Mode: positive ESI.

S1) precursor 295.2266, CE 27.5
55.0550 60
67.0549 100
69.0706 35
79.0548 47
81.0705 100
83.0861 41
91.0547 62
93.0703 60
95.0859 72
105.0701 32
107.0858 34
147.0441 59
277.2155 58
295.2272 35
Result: Ion formula C18H31O3+; adduct and structure open. (p = 1.00).
Peak formulas, by exact mass: m/z 55.0550 C4H7+; m/z 67.0549 C5H7+; m/z 69.0706 C5H9+; m/z 79.0548 C6H7+; m/z 81.0705 C6H9+; m/z 83.0861 C6H11+; m/z 91.0547 C7H7+; m/z 93.0703 C7H9+; m/z 95.0859 C7H11+; m/z 105.0701 C8H9+; m/z 107.0858 C8H11+; m/z 295.2272 C18H31O3+ precursor

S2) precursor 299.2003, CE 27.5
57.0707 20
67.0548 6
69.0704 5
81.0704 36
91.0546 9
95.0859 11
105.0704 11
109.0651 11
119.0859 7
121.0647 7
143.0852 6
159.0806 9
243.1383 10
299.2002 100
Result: Ion formula C20H27O2+; adduct and structure open. (p = 1.00).
Peak formulas, by exact mass: m/z 57.0707 C4H9+; m/z 67.0548 C5H7+; m/z 69.0704 C5H9+; m/z 81.0704 C6H9+; m/z 91.0546 C7H7+; m/z 95.0859 C7H11+; m/z 105.0704 C8H9+; m/z 109.0651 C7H9O+; m/z 119.0859 C9H11+; m/z 121.0647 C8H9O+; m/z 143.0852 C11H11+; m/z 159.0806 C11H11O+; m/z 243.1383 C16H19O2+; m/z 299.2002 C20H27O2+ precursor

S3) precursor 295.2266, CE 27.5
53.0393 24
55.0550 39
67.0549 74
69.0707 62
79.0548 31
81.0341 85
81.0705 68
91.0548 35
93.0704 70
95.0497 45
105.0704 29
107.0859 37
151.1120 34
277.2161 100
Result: Ion formula C18H31O3+; adduct and structure open. (p = 1.00).
Peak formulas, by exact mass: m/z 53.0393 C4H5+; m/z 55.0550 C4H7+; m/z 67.0549 C5H7+; m/z 69.0707 C5H9+; m/z 79.0548 C6H7+; m/z 81.0341 C5H5O+; m/z 81.0705 C6H9+; m/z 91.0548 C7H7+; m/z 93.0704 C7H9+; m/z 95.0497 C6H7O+; m/z 105.0704 C8H9+; m/z 107.0859 C8H11+; m/z 151.1120 C10H15O+; m/z 277.2161 C18H29O2+

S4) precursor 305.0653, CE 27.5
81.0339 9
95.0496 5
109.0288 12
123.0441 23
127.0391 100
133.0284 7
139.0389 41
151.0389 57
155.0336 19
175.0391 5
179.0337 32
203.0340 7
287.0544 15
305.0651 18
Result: Ion formula C15H13O7+; adduct and structure open. (p = 1.00).
Peak formulas, by exact mass: m/z 81.0339 C5H5O+; m/z 95.0496 C6H7O+; m/z 109.0288 C6H5O2+; m/z 123.0441 C7H7O2+; m/z 127.0391 C6H7O3+; m/z 133.0284 C8H5O2+; m/z 139.0389 C7H7O3+; m/z 151.0389 C8H7O3+; m/z 155.0336 C7H7O4+; m/z 175.0391 C10H7O3+; m/z 179.0337 C9H7O4+; m/z 203.0340 C11H7O4+; m/z 305.0651 C15H13O7+ precursor

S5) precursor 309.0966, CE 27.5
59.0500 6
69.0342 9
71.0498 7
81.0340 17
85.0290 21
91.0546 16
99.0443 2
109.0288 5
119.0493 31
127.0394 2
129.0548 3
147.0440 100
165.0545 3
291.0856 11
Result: Ion formula C15H17O7+; adduct and structure open. (p = 1.00).
Peak formulas, by exact mass: m/z 59.0500 C3H7O+; m/z 69.0342 C4H5O+; m/z 71.0498 C4H7O+; m/z 81.0340 C5H5O+; m/z 85.0290 C4H5O2+; m/z 91.0546 C7H7+; m/z 109.0288 C6H5O2+; m/z 119.0493 C8H7O+; m/z 147.0440 C9H7O2+

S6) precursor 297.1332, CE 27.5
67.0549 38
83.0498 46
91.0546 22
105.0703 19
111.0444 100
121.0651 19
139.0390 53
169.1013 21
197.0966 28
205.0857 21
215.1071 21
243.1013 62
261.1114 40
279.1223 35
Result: Likely formula C15H20O6 ([M+H]+, ion C15H21O6+). (p = 0.94).
Peak formulas, by exact mass: m/z 67.0549 C5H7+; m/z 83.0498 C5H7O+; m/z 91.0546 C7H7+; m/z 105.0703 C8H9+; m/z 111.0444 C6H7O2+; m/z 121.0651 C8H9O+; m/z 139.0390 C7H7O3+; m/z 169.1013 C13H13+; m/z 197.0966 C14H13O+; m/z 205.0857 C12H13O3+; m/z 215.1071 C14H15O2+; m/z 243.1013 C15H15O3+; m/z 279.1223 C15H19O5+

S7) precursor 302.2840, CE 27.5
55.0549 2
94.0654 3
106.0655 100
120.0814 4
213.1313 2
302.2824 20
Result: Ion formula C21H36N+; adduct and structure open. (p = 1.00).
Peak formulas, by exact mass: m/z 106.0655 C7H8N+; m/z 120.0814 C8H10N+; m/z 302.2824 C21H36N+ precursor

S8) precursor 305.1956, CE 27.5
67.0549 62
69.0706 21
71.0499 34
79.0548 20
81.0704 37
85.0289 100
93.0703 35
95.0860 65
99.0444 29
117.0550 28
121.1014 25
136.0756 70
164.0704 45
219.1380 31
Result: Likely formula C15H28O6 ([M+H]+, ion C15H29O6+). (p = 0.97).
Peak formulas, by exact mass: m/z 67.0549 C5H7+; m/z 69.0706 C5H9+; m/z 71.0499 C4H7O+; m/z 79.0548 C6H7+; m/z 81.0704 C6H9+; m/z 85.0289 C4H5O2+; m/z 93.0703 C7H9+; m/z 95.0860 C7H11+; m/z 99.0444 C5H7O2+; m/z 117.0550 C5H9O3+; m/z 121.1014 C9H13+; m/z 219.1380 C14H19O2+

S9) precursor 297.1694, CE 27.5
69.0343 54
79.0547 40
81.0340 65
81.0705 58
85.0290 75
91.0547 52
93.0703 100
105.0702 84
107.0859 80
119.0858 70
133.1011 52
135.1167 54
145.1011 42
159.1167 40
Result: Ion formula C16H25O5+; adduct and structure open. (p = 1.00).
Peak formulas, by exact mass: m/z 69.0343 C4H5O+; m/z 79.0547 C6H7+; m/z 81.0340 C5H5O+; m/z 81.0705 C6H9+; m/z 85.0290 C4H5O2+; m/z 91.0547 C7H7+; m/z 93.0703 C7H9+; m/z 105.0702 C8H9+; m/z 107.0859 C8H11+; m/z 119.0858 C9H11+; m/z 133.1011 C10H13+; m/z 135.1167 C10H15+; m/z 145.1011 C11H13+; m/z 159.1167 C12H15+

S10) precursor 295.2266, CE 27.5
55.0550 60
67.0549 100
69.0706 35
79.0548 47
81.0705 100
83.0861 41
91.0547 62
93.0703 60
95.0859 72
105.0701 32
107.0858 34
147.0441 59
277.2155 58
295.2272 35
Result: Ion formula C18H31O3+; adduct and structure open. (p = 1.00).
Peak formulas, by exact mass: m/z 55.0550 C4H7+; m/z 67.0549 C5H7+; m/z 69.0706 C5H9+; m/z 79.0548 C6H7+; m/z 81.0705 C6H9+; m/z 83.0861 C6H11+; m/z 91.0547 C7H7+; m/z 93.0703 C7H9+; m/z 95.0859 C7H11+; m/z 105.0701 C8H9+; m/z 107.0858 C8H11+; m/z 295.2272 C18H31O3+ precursor

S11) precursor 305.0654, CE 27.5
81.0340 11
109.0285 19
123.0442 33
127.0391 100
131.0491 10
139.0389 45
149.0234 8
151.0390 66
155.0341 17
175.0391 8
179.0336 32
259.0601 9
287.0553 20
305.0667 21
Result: Ion formula C15H13O7+; adduct and structure open. (p = 1.00).
Peak formulas, by exact mass: m/z 81.0340 C5H5O+; m/z 109.0285 C6H5O2+; m/z 123.0442 C7H7O2+; m/z 127.0391 C6H7O3+; m/z 131.0491 C9H7O+; m/z 139.0389 C7H7O3+; m/z 149.0234 C8H5O3+; m/z 151.0390 C8H7O3+; m/z 155.0341 C7H7O4+; m/z 175.0391 C10H7O3+; m/z 179.0336 C9H7O4+; m/z 259.0601 C14H11O5+; m/z 287.0553 C15H11O6+; m/z 305.0667 C15H13O7+ precursor

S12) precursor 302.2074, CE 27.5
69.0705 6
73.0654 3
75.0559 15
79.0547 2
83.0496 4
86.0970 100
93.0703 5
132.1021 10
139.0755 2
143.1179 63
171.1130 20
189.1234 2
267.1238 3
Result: Likely formula C14H27N3O4 ([M+H]+, ion C14H28N3O4+). (p = 0.97).
Peak formulas, by exact mass: m/z 69.0705 C5H9+; m/z 75.0559 C2H7N2O+; m/z 86.0970 C5H12N+; m/z 93.0703 C7H9+; m/z 132.1021 C6H14NO2+; m/z 143.1179 C7H15N2O+; m/z 171.1130 C8H15N2O2+
Chance of each structure for C14H27N3O4 [M+H]+: Gly-Ile-Ile, CCC(C)C(NC(=O)C(NC(=O)CN)C(C)CC)C(=O)O (17%); Gly-Leu-Ile, CCC(C)C(NC(=O)C(CC(C)C)NC(=O)CN)C(=O)O (5%); Gly-Ile-Leu, CCC(C)C(NC(=O)CN)C(=O)NC(CC(C)C)C(=O)O (4%); something else (74%)

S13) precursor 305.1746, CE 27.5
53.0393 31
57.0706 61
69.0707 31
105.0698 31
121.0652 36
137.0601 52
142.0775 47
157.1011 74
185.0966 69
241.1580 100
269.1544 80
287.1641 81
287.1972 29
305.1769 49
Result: Ion formula C18H25O4+; adduct and structure open. (p = 0.99).
Peak formulas, by exact mass: m/z 53.0393 C4H5+; m/z 57.0706 C4H9+; m/z 69.0707 C5H9+; m/z 105.0698 C8H9+; m/z 121.0652 C8H9O+; m/z 137.0601 C8H9O2+; m/z 142.0775 C11H10+•; m/z 157.1011 C12H13+; m/z 185.0966 C13H13O+; m/z 241.1580 C17H21O+; m/z 269.1544 C18H21O2+; m/z 287.1641 C18H23O3+; m/z 305.1769 C18H25O4+ precursor
Chance of each structure for C18H24O4 [M+H]+: CC(C=CC1(O)C(C)=C(C2CC2)C(=O)CC1(C)C)=CC(=O)O (5%); CCCCC(=O)C=CC1CCC(=O)C1CC#CCCC(=O)O (5%); something else (90%)

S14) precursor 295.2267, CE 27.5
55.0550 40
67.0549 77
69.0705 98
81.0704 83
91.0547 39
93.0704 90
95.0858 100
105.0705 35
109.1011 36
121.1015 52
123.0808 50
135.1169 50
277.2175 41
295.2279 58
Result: Ion formula C18H31O3+; adduct and structure open. (p = 1.00).
Peak formulas, by exact mass: m/z 55.0550 C4H7+; m/z 67.0549 C5H7+; m/z 69.0705 C5H9+; m/z 81.0704 C6H9+; m/z 91.0547 C7H7+; m/z 93.0704 C7H9+; m/z 95.0858 C7H11+; m/z 105.0705 C8H9+; m/z 109.1011 C8H13+; m/z 121.1015 C9H13+; m/z 123.0808 C8H11O+; m/z 135.1169 C10H15+; m/z 277.2175 C18H29O2+; m/z 295.2279 C18H31O3+ precursor

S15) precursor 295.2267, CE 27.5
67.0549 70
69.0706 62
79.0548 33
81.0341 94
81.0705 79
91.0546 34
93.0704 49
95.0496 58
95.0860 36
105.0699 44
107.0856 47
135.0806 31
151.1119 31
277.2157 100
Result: Ion formula C18H31O3+; adduct and structure open. (p = 1.00).
Peak formulas, by exact mass: m/z 67.0549 C5H7+; m/z 69.0706 C5H9+; m/z 79.0548 C6H7+; m/z 81.0341 C5H5O+; m/z 81.0705 C6H9+; m/z 91.0546 C7H7+; m/z 93.0704 C7H9+; m/z 95.0496 C6H7O+; m/z 95.0860 C7H11+; m/z 105.0699 C8H9+; m/z 107.0856 C8H11+; m/z 135.0806 C9H11O+; m/z 151.1119 C10H15O+; m/z 277.2157 C18H29O2+

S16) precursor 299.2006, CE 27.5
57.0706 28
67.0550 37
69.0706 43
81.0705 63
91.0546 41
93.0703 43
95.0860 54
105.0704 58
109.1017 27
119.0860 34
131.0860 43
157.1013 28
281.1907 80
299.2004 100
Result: Ion formula C20H27O2+; adduct and structure open. (p = 1.00).
Peak formulas, by exact mass: m/z 57.0706 C4H9+; m/z 67.0550 C5H7+; m/z 69.0706 C5H9+; m/z 81.0705 C6H9+; m/z 91.0546 C7H7+; m/z 93.0703 C7H9+; m/z 95.0860 C7H11+; m/z 105.0704 C8H9+; m/z 109.1017 C8H13+; m/z 119.0860 C9H11+; m/z 131.0860 C10H11+; m/z 157.1013 C12H13+; m/z 281.1907 C20H25O+; m/z 299.2004 C20H27O2+ precursor

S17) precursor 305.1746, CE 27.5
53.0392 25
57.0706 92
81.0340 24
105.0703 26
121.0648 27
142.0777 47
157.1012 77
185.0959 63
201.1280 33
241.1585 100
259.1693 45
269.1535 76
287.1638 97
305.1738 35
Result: Ion formula C18H25O4+; adduct and structure open. (p = 1.00).
Peak formulas, by exact mass: m/z 53.0392 C4H5+; m/z 57.0706 C4H9+; m/z 81.0340 C5H5O+; m/z 105.0703 C8H9+; m/z 121.0648 C8H9O+; m/z 142.0777 C11H10+•; m/z 157.1012 C12H13+; m/z 185.0959 C13H13O+; m/z 201.1280 C14H17O+; m/z 241.1585 C17H21O+; m/z 259.1693 C17H23O2+; m/z 269.1535 C18H21O2+; m/z 287.1638 C18H23O3+; m/z 305.1738 C18H25O4+ precursor

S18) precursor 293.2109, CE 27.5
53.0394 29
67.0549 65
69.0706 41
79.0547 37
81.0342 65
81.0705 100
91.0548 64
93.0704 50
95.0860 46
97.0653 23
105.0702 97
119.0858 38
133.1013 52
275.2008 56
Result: Ion formula C18H29O3+; adduct and structure open. (p = 1.00).
Peak formulas, by exact mass: m/z 53.0394 C4H5+; m/z 67.0549 C5H7+; m/z 69.0706 C5H9+; m/z 79.0547 C6H7+; m/z 81.0342 C5H5O+; m/z 81.0705 C6H9+; m/z 91.0548 C7H7+; m/z 93.0704 C7H9+; m/z 95.0860 C7H11+; m/z 97.0653 C6H9O+; m/z 105.0702 C8H9+; m/z 119.0858 C9H11+; m/z 133.1013 C10H13+; m/z 275.2008 C18H27O2+

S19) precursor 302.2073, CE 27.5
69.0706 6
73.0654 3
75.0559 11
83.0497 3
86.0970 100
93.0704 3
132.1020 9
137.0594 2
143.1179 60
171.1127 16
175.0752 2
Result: Likely formula C14H27N3O4 ([M+H]+, ion C14H28N3O4+). (p = 0.98).
Peak formulas, by exact mass: m/z 69.0706 C5H9+; m/z 75.0559 C2H7N2O+; m/z 86.0970 C5H12N+; m/z 132.1020 C6H14NO2+; m/z 143.1179 C7H15N2O+; m/z 171.1127 C8H15N2O2+
Chance of each structure for C14H27N3O4 [M+H]+: Gly-Ile-Ile, CCC(C)C(NC(=O)C(NC(=O)CN)C(C)CC)C(=O)O (17%); Gly-Leu-Ile, CCC(C)C(NC(=O)C(CC(C)C)NC(=O)CN)C(=O)O (5%); Gly-Ile-Leu, CCC(C)C(NC(=O)CN)C(=O)NC(CC(C)C)C(=O)O (4%); something else (74%)

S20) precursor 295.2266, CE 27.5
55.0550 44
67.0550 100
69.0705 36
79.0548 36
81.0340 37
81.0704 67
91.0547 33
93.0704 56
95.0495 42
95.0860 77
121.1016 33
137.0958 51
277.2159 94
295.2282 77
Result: Ion formula C18H31O3+; adduct and structure open. (p = 1.00).
Peak formulas, by exact mass: m/z 55.0550 C4H7+; m/z 67.0550 C5H7+; m/z 69.0705 C5H9+; m/z 79.0548 C6H7+; m/z 81.0340 C5H5O+; m/z 81.0704 C6H9+; m/z 91.0547 C7H7+; m/z 93.0704 C7H9+; m/z 95.0495 C6H7O+; m/z 95.0860 C7H11+; m/z 121.1016 C9H13+; m/z 137.0958 C9H13O+; m/z 277.2159 C18H29O2+; m/z 295.2282 C18H31O3+ precursor

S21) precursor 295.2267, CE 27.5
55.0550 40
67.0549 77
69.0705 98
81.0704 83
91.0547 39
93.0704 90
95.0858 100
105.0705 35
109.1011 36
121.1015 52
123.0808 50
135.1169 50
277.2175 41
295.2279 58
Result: Ion formula C18H31O3+; adduct and structure open. (p = 1.00).
Peak formulas, by exact mass: m/z 55.0550 C4H7+; m/z 67.0549 C5H7+; m/z 69.0705 C5H9+; m/z 81.0704 C6H9+; m/z 91.0547 C7H7+; m/z 93.0704 C7H9+; m/z 95.0858 C7H11+; m/z 105.0705 C8H9+; m/z 109.1011 C8H13+; m/z 121.1015 C9H13+; m/z 123.0808 C8H11O+; m/z 135.1169 C10H15+; m/z 277.2175 C18H29O2+; m/z 295.2279 C18H31O3+ precursor

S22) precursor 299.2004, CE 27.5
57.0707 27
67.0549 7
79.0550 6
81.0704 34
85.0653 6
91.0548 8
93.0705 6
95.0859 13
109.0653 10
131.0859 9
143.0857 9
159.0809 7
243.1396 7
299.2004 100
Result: Ion formula C20H27O2+; adduct and structure open. (p = 1.00).
Peak formulas, by exact mass: m/z 57.0707 C4H9+; m/z 67.0549 C5H7+; m/z 79.0550 C6H7+; m/z 81.0704 C6H9+; m/z 85.0653 C5H9O+; m/z 91.0548 C7H7+; m/z 93.0705 C7H9+; m/z 95.0859 C7H11+; m/z 109.0653 C7H9O+; m/z 131.0859 C10H11+; m/z 143.0857 C11H11+; m/z 159.0809 C11H11O+; m/z 299.2004 C20H27O2+ precursor

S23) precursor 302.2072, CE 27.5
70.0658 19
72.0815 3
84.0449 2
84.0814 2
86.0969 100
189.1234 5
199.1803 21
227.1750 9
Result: Likely formula C14H27N3O4 ([M+H]+, ion C14H28N3O4+). (p = 0.95).
Peak formulas, by exact mass: m/z 70.0658 C4H8N+; m/z 86.0969 C5H12N+; m/z 189.1234 C8H17N2O3+; m/z 199.1803 C11H23N2O+; m/z 227.1750 C12H23N2O2+

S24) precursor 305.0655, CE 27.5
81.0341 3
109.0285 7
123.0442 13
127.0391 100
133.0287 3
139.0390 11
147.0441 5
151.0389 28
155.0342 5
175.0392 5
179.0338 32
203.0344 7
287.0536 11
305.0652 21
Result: Ion formula C15H13O7+; adduct and structure open. (p = 1.00).
Peak formulas, by exact mass: m/z 109.0285 C6H5O2+; m/z 123.0442 C7H7O2+; m/z 127.0391 C6H7O3+; m/z 139.0390 C7H7O3+; m/z 147.0441 C9H7O2+; m/z 151.0389 C8H7O3+; m/z 155.0342 C7H7O4+; m/z 175.0392 C10H7O3+; m/z 179.0338 C9H7O4+; m/z 203.0344 C11H7O4+; m/z 305.0652 C15H13O7+ precursor

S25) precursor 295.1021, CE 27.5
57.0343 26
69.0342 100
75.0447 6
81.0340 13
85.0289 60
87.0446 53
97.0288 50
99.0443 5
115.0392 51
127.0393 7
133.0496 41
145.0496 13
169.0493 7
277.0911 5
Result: Ion formula C11H19O9+; adduct and structure open. (p = 1.00).
Peak formulas, by exact mass: m/z 57.0343 C3H5O+; m/z 69.0342 C4H5O+; m/z 75.0447 C3H7O2+; m/z 81.0340 C5H5O+; m/z 85.0289 C4H5O2+; m/z 87.0446 C4H7O2+; m/z 97.0288 C5H5O2+; m/z 99.0443 C5H7O2+; m/z 115.0392 C5H7O3+; m/z 127.0393 C6H7O3+; m/z 133.0496 C5H9O4+; m/z 145.0496 C6H9O4+; m/z 169.0493 C8H9O4+

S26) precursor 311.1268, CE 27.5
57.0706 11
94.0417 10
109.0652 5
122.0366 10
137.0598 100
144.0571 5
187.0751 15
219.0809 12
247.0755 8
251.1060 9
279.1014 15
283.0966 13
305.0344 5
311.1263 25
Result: Ion formula C19H19O4+; adduct and structure open. (p = 0.99).
Peak formulas, by exact mass: m/z 57.0706 C4H9+; m/z 109.0652 C7H9O+; m/z 122.0366 C7H6O2+•; m/z 137.0598 C8H9O2+; m/z 187.0751 C12H11O2+; m/z 219.0809 C16H11O+; m/z 247.0755 C17H11O2+; m/z 251.1060 C17H15O2+; m/z 279.1014 C18H15O3+; m/z 283.0966 C17H15O4+; m/z 311.1263 C19H19O4+ precursor
Chance of each structure for C19H20O5 [M+H-H2O]+: COc1cc(C2COc3c(OC)cc(C=CCO)cc32)ccc1O (7%); COc1cc(C2Oc3ccc(C=CCO)cc3C2OC)ccc1O (3%); something else (90%)

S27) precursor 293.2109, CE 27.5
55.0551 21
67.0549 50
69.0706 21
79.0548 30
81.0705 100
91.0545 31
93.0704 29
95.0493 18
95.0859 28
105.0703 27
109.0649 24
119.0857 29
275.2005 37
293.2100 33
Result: Ion formula C18H29O3+; adduct and structure open. (p = 1.00).
Peak formulas, by exact mass: m/z 55.0551 C4H7+; m/z 67.0549 C5H7+; m/z 69.0706 C5H9+; m/z 79.0548 C6H7+; m/z 81.0705 C6H9+; m/z 91.0545 C7H7+; m/z 93.0704 C7H9+; m/z 95.0493 C6H7O+; m/z 95.0859 C7H11+; m/z 105.0703 C8H9+; m/z 109.0649 C7H9O+; m/z 119.0857 C9H11+; m/z 275.2005 C18H27O2+; m/z 293.2100 C18H29O3+ precursor

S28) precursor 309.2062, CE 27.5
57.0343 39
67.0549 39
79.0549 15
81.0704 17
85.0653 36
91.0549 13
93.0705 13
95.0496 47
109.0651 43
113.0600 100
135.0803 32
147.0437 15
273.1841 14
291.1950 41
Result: Ion formula C18H29O4+; adduct and structure open. (p = 0.97).
Peak formulas, by exact mass: m/z 57.0343 C3H5O+; m/z 67.0549 C5H7+; m/z 79.0549 C6H7+; m/z 81.0704 C6H9+; m/z 85.0653 C5H9O+; m/z 91.0549 C7H7+; m/z 93.0705 C7H9+; m/z 95.0496 C6H7O+; m/z 109.0651 C7H9O+; m/z 113.0600 C6H9O2+; m/z 135.0803 C9H11O+; m/z 147.0437 C9H7O2+; m/z 291.1950 C18H27O3+

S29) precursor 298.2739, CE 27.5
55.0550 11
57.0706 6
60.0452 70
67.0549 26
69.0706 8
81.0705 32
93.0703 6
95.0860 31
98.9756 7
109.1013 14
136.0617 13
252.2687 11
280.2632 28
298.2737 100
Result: Ion formula C18H36NO2+; adduct and structure open. (p = 1.00).
Peak formulas, by exact mass: m/z 55.0550 C4H7+; m/z 57.0706 C4H9+; m/z 60.0452 C2H6NO+; m/z 67.0549 C5H7+; m/z 69.0706 C5H9+; m/z 81.0705 C6H9+; m/z 93.0703 C7H9+; m/z 95.0860 C7H11+; m/z 109.1013 C8H13+; m/z 252.2687 C17H34N+; m/z 280.2632 C18H34NO+; m/z 298.2737 C18H36NO2+ precursor

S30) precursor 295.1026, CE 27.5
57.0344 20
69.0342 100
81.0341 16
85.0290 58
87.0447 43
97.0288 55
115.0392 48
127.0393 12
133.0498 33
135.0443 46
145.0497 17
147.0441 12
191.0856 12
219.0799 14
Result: Ion formula C11H19O9+; adduct and structure open. (p = 1.00).
Peak formulas, by exact mass: m/z 57.0344 C3H5O+; m/z 69.0342 C4H5O+; m/z 81.0341 C5H5O+; m/z 85.0290 C4H5O2+; m/z 87.0447 C4H7O2+; m/z 97.0288 C5H5O2+; m/z 115.0392 C5H7O3+; m/z 127.0393 C6H7O3+; m/z 133.0498 C5H9O4+; m/z 135.0443 C8H7O2+; m/z 145.0497 C6H9O4+; m/z 147.0441 C9H7O2+

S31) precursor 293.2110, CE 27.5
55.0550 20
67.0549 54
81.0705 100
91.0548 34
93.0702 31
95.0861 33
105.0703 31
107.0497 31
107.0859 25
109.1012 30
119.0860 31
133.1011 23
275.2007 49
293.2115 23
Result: Ion formula C18H29O3+; adduct and structure open. (p = 1.00).
Peak formulas, by exact mass: m/z 55.0550 C4H7+; m/z 67.0549 C5H7+; m/z 81.0705 C6H9+; m/z 91.0548 C7H7+; m/z 93.0702 C7H9+; m/z 95.0861 C7H11+; m/z 105.0703 C8H9+; m/z 107.0497 C7H7O+; m/z 107.0859 C8H11+; m/z 109.1012 C8H13+; m/z 119.0860 C9H11+; m/z 133.1011 C10H13+; m/z 275.2007 C18H27O2+; m/z 293.2115 C18H29O3+ precursor

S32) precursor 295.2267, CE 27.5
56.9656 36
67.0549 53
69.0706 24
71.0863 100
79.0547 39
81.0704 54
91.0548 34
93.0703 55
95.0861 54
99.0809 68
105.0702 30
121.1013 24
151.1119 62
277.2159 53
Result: Ion formula C18H31O3+; adduct and structure open. (p = 1.00).
Peak formulas, by exact mass: m/z 67.0549 C5H7+; m/z 69.0706 C5H9+; m/z 71.0863 C5H11+; m/z 79.0547 C6H7+; m/z 81.0704 C6H9+; m/z 91.0548 C7H7+; m/z 93.0703 C7H9+; m/z 95.0861 C7H11+; m/z 99.0809 C6H11O+; m/z 105.0702 C8H9+; m/z 121.1013 C9H13+; m/z 151.1119 C10H15O+; m/z 277.2159 C18H29O2+

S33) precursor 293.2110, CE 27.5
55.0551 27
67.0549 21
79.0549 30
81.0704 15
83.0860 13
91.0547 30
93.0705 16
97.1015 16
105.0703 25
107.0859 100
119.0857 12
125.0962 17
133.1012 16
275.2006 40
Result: Ion formula C18H29O3+; adduct and structure open. (p = 1.00).
Peak formulas, by exact mass: m/z 55.0551 C4H7+; m/z 67.0549 C5H7+; m/z 79.0549 C6H7+; m/z 81.0704 C6H9+; m/z 83.0860 C6H11+; m/z 91.0547 C7H7+; m/z 93.0705 C7H9+; m/z 97.1015 C7H13+; m/z 105.0703 C8H9+; m/z 107.0859 C8H11+; m/z 119.0857 C9H11+; m/z 125.0962 C8H13O+; m/z 133.1012 C10H13+; m/z 275.2006 C18H27O2+

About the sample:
Species named by the depositors: Ginkgo biloba
Mass spectrometer: Q Exactive
Data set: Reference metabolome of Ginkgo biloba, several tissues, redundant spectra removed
